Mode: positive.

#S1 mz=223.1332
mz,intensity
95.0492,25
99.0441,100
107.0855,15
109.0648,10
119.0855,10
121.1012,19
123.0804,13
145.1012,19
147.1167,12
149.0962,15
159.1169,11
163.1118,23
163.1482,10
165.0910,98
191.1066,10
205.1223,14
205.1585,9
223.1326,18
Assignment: Ion formula C13H19O3+; adduct and structure open. tR 465 s.
Peak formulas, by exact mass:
223.1326: C13H19O3+ precursor
205.1223: C13H17O2+ (loss of H2O)
191.1066: C12H15O2+ (loss of CH4O)
165.0910: C10H13O2+ (loss of C3H6O)
163.1118: C11H15O+ (loss of C2H4O2)
159.1169: C12H15+ (loss of CH2O2 + H2O)
147.1167: C11H15+ (loss of C2H4O3)
145.1012: C11H13+ (loss of C2H6O3)
119.0855: C9H11+
109.0648: C7H9O+
107.0855: C8H11+
99.0441: C5H7O2+
95.0492: C6H7O+

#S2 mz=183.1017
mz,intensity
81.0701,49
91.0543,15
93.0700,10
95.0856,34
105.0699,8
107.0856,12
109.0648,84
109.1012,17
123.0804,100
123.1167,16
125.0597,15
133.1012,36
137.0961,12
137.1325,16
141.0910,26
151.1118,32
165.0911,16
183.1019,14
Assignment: Ion formula C10H15O3+; adduct and structure open. tR 465 s.
Peak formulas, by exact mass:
183.1019: C10H15O3+ precursor
165.0911: C10H13O2+ (loss of H2O)
141.0910: C8H13O2+ (loss of C2H2O)
137.0961: C9H13O+ (loss of CH2O2)
125.0597: C7H9O2+ (loss of C3H6O)
109.1012: C8H13+ (loss of C2H2O3)
109.0648: C7H9O+ (loss of C3H6O2)
107.0856: C8H11+ (loss of C2H4O3)
105.0699: C8H9+ (loss of C2H6O3)
95.0856: C7H11+ (loss of C3H4O3)
93.0700: C7H9+ (loss of C3H6O3)
91.0543: C7H7+ (loss of C3H8O3)
81.0701: C6H9+

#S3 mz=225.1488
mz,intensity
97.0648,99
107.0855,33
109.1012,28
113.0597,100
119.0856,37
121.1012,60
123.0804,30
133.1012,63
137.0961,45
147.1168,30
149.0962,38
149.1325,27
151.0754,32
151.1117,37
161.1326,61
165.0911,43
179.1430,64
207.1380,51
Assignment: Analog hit: Walleminone | C=C1CC(O)C(O)C(C)C(=O)CC2C1CC2(C)C | [M+H]+ | delta -28.0313 | -C2H4. So [M+H]+ of C13H20O3. The formula is firmer than the structure. tR 465 s.
Peak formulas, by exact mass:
207.1380: C13H19O2+ (loss of H2O)
179.1430: C12H19O+ (loss of CH2O2)
165.0911: C10H13O2+ (loss of C3H8O)
161.1326: C12H17+ (loss of CH2O2 + H2O)
151.1117: C10H15O+ (loss of C3H6O2)
151.0754: C9H11O2+ (loss of C4H10O)
147.1168: C11H15+ (loss of C2H6O3)
137.0961: C9H13O+ (loss of C4H8O2)
119.0856: C9H11+
109.1012: C8H13+
107.0855: C8H11+
97.0648: C6H9O+

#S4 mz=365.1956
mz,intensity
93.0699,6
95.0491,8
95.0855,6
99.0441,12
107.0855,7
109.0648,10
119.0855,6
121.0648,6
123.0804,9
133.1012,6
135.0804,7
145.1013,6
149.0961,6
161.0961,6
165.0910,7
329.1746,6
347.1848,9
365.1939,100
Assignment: Ion formula C20H29O6+; adduct and structure open. tR 466 s.
Peak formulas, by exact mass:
365.1939: C20H29O6+ precursor
347.1848: C20H27O5+ (loss of H2O)
329.1746: C20H25O4+ (loss of 2 H2O)
165.0910: C10H13O2+
161.0961: C11H13O+
145.1013: C11H13+
121.0648: C8H9O+
119.0855: C9H11+
109.0648: C7H9O+
107.0855: C8H11+
99.0441: C5H7O2+
95.0855: C7H11+
95.0491: C6H7O+
93.0699: C7H9+

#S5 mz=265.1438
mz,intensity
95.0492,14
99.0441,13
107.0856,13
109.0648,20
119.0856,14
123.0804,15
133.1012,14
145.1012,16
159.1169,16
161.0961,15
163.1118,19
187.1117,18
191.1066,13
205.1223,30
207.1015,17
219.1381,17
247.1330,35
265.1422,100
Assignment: Ion formula C15H21O4+; adduct and structure open. tR 467 s.
Peak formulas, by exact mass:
265.1422: C15H21O4+ precursor
247.1330: C15H19O3+ (loss of H2O)
219.1381: C14H19O2+ (loss of CH2O2)
207.1015: C12H15O3+ (loss of C3H6O)
205.1223: C13H17O2+ (loss of C2H4O2)
191.1066: C12H15O2+ (loss of C3H6O2)
187.1117: C13H15O+ (loss of C2H6O3)
163.1118: C11H15O+
161.0961: C11H13O+
159.1169: C12H15+
145.1012: C11H13+
119.0856: C9H11+
109.0648: C7H9O+
107.0856: C8H11+
99.0441: C5H7O2+
95.0492: C6H7O+

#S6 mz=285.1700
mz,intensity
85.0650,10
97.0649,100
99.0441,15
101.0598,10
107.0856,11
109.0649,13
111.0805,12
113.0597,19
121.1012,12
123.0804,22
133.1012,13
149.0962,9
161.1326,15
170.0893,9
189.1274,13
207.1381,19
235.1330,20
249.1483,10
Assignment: Ion C15H25O5+, likely [M+H]+ of C15H24O5; structure open. tR 466 s.
Peak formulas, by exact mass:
249.1483: C15H21O3+ (loss of 2 H2O)
235.1330: C14H19O3+ (loss of CH6O2)
207.1381: C13H19O2+ (loss of C2H6O3)
189.1274: C13H17O+ (loss of C2H8O4)
161.1326: C12H17+
113.0597: C6H9O2+
111.0805: C7H11O+
109.0649: C7H9O+
107.0856: C8H11+
101.0598: C5H9O2+
99.0441: C5H7O2+
97.0649: C6H9O+
85.0650: C5H9O+

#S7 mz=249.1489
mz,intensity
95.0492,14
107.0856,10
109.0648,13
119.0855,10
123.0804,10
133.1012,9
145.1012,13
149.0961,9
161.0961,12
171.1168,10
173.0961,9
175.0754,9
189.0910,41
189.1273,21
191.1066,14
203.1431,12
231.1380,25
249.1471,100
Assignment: Not annotated. tR 468 s.

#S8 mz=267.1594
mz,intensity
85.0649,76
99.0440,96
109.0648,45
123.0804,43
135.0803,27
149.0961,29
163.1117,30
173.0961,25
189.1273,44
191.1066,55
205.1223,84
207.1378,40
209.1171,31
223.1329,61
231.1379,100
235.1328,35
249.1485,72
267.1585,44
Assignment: Ion formula C15H23O4+; adduct and structure open. tR 465 s.
Peak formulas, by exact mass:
267.1585: C15H23O4+ precursor
249.1485: C15H21O3+ (loss of H2O)
235.1328: C14H19O3+ (loss of CH4O)
231.1379: C15H19O2+ (loss of 2 H2O)
223.1329: C13H19O3+ (loss of C2H4O)
209.1171: C12H17O3+ (loss of C3H6O)
207.1378: C13H19O2+ (loss of C2H4O2)
205.1223: C13H17O2+ (loss of C2H6O2)
191.1066: C12H15O2+ (loss of C3H8O2)
189.1273: C13H17O+ (loss of C2H6O3)
173.0961: C12H13O+ (loss of C3H10O3)
163.1117: C11H15O+
109.0648: C7H9O+
99.0440: C5H7O2+
85.0649: C5H9O+

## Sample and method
Source given for the study: environmental samples
Instrument: Q Exactive
Preparation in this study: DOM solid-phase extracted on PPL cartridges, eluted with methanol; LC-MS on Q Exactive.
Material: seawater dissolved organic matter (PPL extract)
Extract: PPL solid-phase extraction, methanol
Setting: water depth 2 m
Project: DOM - Patagonia Fjord
Accession: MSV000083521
